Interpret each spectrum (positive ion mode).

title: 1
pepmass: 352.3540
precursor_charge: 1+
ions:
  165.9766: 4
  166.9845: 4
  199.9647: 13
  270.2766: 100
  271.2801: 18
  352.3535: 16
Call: Likely formula C23H45NO ([M+H]+, ion C23H46NO+). (p = 0.91). Eluted at 500 s.
Ranked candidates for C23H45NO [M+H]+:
N-cyclohexylheptadecanamide, CCCCCCCCCCCCCCCCC(=O)NC1CCCCC1: 25%
CCCCCCCCCCCCCCCC(=O)N(C)C1CCCCC1 (in silico): 4%
something else: 71%
Peak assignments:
270.2766 = C17H36NO+ (C6H10 lost)
352.3535 = C23H46NO+ precursor

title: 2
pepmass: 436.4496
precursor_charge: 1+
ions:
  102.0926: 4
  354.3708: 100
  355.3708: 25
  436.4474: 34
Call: The ion is C29H58NO+. (p = 0.98). Eluted at 585 s.
Ranked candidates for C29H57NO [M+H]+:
N-cyclohexyl-N-methyldocosanamide, CCCCCCCCCCCCCCCCCCCCCC(=O)N(C)C1CCCCC1: 12%
CCCCCCCCCCCCCCCCCCCCCCC(=O)NC1CCCCC1 (in silico): 8%
something else: 80%
Peak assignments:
354.3708 = C23H48NO+ (C6H10 lost)
436.4474 = C29H58NO+ precursor

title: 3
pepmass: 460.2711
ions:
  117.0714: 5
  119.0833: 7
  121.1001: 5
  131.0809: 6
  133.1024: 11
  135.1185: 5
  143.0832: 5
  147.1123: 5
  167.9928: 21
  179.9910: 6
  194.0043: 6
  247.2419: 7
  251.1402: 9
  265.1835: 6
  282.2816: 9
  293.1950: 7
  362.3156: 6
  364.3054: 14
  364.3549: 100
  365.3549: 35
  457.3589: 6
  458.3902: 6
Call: Unknown. Eluted at 503 s.

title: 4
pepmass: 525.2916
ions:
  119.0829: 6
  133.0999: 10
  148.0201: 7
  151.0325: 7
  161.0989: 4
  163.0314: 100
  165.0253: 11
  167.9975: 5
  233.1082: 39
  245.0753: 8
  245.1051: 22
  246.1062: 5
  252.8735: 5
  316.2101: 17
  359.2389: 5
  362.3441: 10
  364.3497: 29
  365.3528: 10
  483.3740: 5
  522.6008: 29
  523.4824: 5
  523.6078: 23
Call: No annotation. Eluted at 534 s.

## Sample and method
Source given for the study: animalia
Acquired on: maXis
Preparation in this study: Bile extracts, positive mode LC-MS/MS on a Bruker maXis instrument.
Method: positive mode LC-MS/MS, maXis
Material: bile
Study: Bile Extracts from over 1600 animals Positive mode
Tags: Bile Acids, Animals, Bile Salts
